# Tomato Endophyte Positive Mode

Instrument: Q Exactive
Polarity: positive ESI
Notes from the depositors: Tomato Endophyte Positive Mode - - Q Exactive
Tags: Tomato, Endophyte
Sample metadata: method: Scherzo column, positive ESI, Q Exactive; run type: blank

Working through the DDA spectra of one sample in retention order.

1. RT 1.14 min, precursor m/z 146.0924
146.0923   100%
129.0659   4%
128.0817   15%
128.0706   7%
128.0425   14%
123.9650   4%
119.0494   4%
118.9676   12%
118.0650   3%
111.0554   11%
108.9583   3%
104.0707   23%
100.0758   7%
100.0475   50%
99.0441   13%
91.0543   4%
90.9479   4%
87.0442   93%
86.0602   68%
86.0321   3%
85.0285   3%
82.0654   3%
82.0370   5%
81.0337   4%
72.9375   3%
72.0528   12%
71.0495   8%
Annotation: Ion C5H12N3O2+, likely [M+H]+ of C5H11N3O2; structure open. Confidence 0.99.
Possible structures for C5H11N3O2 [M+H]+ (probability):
4-guanidinobutanoic acid, NC(N)=NCCCC(=O)O (11%)
4-(hydrazinylmethylideneamino)butanoic acid, NN=CNCCCC(=O)O (5%)
something else (84%)
Fragment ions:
146.0923 C5H12N3O2+ precursor
128.0817 C5H10N3O+ (H2O lost)
111.0554 C5H7N2O+ (H2O + NH3 lost)
104.0707 C4H10NO2+ (CH2N2 lost)
87.0442 C4H7O2+ (CH5N3 lost)
86.0602 C4H8NO+ (CH4N2O lost)
71.0495 C4H7O+ (CH5N3O lost)

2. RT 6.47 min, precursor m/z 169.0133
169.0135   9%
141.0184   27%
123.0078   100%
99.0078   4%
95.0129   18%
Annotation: Composition C7H5O5+; not identified further. Confidence 1.00.
Fragment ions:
169.0135 C7H5O5+ precursor
141.0184 C6H5O4+ (CO lost)
99.0078 C4H3O3+ (C3H2O2 lost)
95.0129 C5H3O2+ (C2H2O3 lost)

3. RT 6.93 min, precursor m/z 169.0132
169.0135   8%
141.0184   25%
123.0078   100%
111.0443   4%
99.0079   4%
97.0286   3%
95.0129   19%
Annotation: Composition C7H5O5+; not identified further. Confidence 1.00.
Fragment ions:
169.0135 C7H5O5+ precursor
141.0184 C6H5O4+ (CO lost)
99.0079 C4H3O3+ (C3H2O2 lost)
95.0129 C5H3O2+ (C2H2O3 lost)

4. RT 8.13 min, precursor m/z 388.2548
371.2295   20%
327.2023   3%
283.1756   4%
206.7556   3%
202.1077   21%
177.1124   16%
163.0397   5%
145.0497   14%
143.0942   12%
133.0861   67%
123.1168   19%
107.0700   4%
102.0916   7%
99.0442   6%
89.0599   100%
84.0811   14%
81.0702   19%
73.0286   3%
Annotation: Composition C16H38NO9+; not identified further. Confidence 1.00.
Fragment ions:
371.2295 C16H35O9+ (NH3 lost)
283.1756 C12H27O7+ (C4H11NO2 lost)
202.1077 C9H16NO4+ (C7H22O5 lost)
177.1124 C8H17O4+
163.0397 C9H7O3+
145.0497 C6H9O4+
133.0861 C6H13O3+
123.1168 C9H15+
107.0700 C4H11O3+
99.0442 C5H7O2+
89.0599 C4H9O2+
81.0702 C6H9+

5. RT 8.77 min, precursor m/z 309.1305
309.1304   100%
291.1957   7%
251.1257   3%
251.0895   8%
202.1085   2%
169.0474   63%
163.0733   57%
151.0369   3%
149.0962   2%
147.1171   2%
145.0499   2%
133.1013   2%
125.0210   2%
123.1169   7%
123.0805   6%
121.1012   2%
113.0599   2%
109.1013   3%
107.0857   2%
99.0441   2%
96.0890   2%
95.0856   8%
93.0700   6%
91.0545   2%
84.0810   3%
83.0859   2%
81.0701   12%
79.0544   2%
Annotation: Ion C14H22NaO6+, likely [M+Na]+ of C14H22O6; structure open. Confidence 0.94.
Fragment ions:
309.1304 C14H22NaO6+ precursor
251.1257 C12H20NaO4+ (C2H2O2 lost)
251.0895 C11H16NaO5+ (C3H6O lost)
169.0474 C6H10NaO4+ (C8H12O2 lost)
163.0733 C8H12NaO2+ (C6H10O4 lost)
151.0369 C6H8NaO3+ (C8H14O3 lost)
123.1169 C9H15+ (C5H7NaO6 lost)
123.0805 C8H11O+ (C6H11NaO5 lost)
109.1013 C8H13+
95.0856 C7H11+
93.0700 C7H9+
81.0701 C6H9+

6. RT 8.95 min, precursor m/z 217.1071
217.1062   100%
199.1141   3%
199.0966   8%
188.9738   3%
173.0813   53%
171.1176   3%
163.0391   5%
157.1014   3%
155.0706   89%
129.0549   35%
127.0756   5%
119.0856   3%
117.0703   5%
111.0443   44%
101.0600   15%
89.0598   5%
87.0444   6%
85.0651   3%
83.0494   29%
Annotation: Composition C10H17O5+; not identified further. Confidence 0.99.
Fragment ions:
217.1062 C10H17O5+ precursor
199.0966 C10H15O4+ (H2O lost)
173.0813 C8H13O4+ (C2H4O lost)
155.0706 C8H11O3+ (C2H6O2 lost)
129.0549 C6H9O3+ (C4H8O2 lost)
127.0756 C7H11O2+ (C3H6O3 lost)
117.0703 C9H9+ (CH8O5 lost)
111.0443 C6H7O2+ (C4H10O3 lost)
101.0600 C5H9O2+ (C5H8O3 lost)
89.0598 C4H9O2+ (C6H8O3 lost)
87.0444 C4H7O2+ (C6H10O3 lost)
83.0494 C5H7O+ (C5H10O4 lost)

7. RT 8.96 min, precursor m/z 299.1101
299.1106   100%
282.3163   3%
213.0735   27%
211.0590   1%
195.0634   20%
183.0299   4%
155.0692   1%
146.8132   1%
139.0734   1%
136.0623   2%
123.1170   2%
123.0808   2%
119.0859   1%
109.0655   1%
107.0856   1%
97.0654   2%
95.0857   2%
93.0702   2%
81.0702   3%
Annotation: Ion C12H20NaO7+, likely [M+Na]+ of C12H20O7; structure open. Confidence 0.98.
Fragment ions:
299.1106 C12H20NaO7+ precursor
213.0735 C8H14NaO5+ (C4H6O2 lost)
211.0590 C8H12NaO5+ (C4H8O2 lost)
195.0634 C8H12NaO4+ (C4H8O3 lost)
123.1170 C9H15+ (C3H5NaO7 lost)
123.0808 C8H11O+ (C4H9NaO6 lost)
119.0859 C9H11+ (C3H9NaO7 lost)
109.0655 C7H9O+ (C5H11NaO6 lost)
107.0856 C8H11+ (C4H9NaO7 lost)
97.0654 C6H9O+
95.0857 C7H11+
93.0702 C7H9+
81.0702 C6H9+

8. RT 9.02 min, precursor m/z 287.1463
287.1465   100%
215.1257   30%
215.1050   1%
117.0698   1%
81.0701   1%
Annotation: Ion C12H24NaO6+, likely [M+Na]+ of C12H24O6; structure open. Confidence 0.99.
Possible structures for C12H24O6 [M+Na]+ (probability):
3-[2-[2-(2-propoxyethoxy)ethoxy]ethoxy]propanoic acid, CCCOCCOCCOCCOCCC(=O)O (44%)
something else (56%)
Fragment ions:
287.1465 C12H24NaO6+ precursor
215.1257 C9H20NaO4+ (C3H4O2 lost)

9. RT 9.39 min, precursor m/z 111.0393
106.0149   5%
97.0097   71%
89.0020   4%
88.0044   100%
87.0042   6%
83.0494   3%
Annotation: No confident match or formula.

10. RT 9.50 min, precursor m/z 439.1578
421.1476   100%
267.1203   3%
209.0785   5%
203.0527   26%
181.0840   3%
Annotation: Best ion formula, uncertain: C19H28NaO10+. Confidence 0.62.
Fragment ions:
421.1476 C19H26NaO9+ (H2O lost)
209.0785 C9H14NaO4+
203.0527 C6H12NaO6+

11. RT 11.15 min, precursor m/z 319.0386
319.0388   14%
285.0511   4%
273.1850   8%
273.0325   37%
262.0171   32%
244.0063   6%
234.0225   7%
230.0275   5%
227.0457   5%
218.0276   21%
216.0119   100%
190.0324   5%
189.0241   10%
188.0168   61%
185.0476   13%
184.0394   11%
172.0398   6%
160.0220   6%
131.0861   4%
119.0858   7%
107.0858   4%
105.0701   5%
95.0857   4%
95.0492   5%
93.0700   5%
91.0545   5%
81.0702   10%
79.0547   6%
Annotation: Ion C14H11N2O5S+, likely [M+H]+ of C14H10N2O5S; structure open. Confidence 0.95.
Fragment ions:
319.0388 C14H11N2O5S+ precursor
273.0325 C13H9N2O3S+ (CH2O2 lost)
262.0171 C12H8NO4S+ (C2H3NO lost)
234.0225 C11H8NO3S+ (C3H3NO2 lost)
230.0275 C12H8NO2S+ (C2H3NO3 lost)
227.0457 C12H7N2O3+ (C2H4O2S lost)
218.0276 C11H8NO2S+ (C3H3NO3 lost)
216.0119 C11H6NO2S+ (C3H5NO3 lost)
190.0324 C10H8NOS+ (C4H3NO4 lost)
189.0241 C10H7NOS+•
188.0168 C10H6NOS+ (C4H5NO4 lost)
185.0476 C11H7NO2+•
184.0394 C11H6NO2+ (C3H5NO3S lost)
172.0398 C10H6NO2+ (C4H5NO3S lost)
160.0220 C9H6NS+ (C5H5NO5 lost)
95.0492 C6H7O+
91.0545 C7H7+
79.0547 C6H7+

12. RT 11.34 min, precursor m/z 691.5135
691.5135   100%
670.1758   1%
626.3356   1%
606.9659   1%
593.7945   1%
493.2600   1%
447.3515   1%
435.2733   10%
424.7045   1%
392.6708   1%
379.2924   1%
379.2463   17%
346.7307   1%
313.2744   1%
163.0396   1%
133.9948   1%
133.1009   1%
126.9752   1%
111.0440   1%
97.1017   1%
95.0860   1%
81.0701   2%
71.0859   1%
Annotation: Ion C39H72NaO8+, likely [M+Na]+ of C39H72O8; structure open. Likely class: Fatty Acyls. Confidence 0.95.
Possible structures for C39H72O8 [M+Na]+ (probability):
CCCCCC(O)C=CC1C(O)CC(O)C1CCCCCCC(=O)OCC(O)COC(=O)CCCCCCCCCCCCC(C)C (7%)
CCCCCCCCCCCCCCCC(=O)OCC(O)COC(=O)CCCCCCC1C(O)CC(O)C1C=CC(O)CCCCC (4%)
something else (89%)
Fragment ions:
691.5135 C39H72NaO8+ precursor
435.2733 C23H40NaO6+
379.2463 C20H36NaO5+
313.2744 C19H37O3+
95.0860 C7H11+
81.0701 C6H9+
71.0859 C5H11+
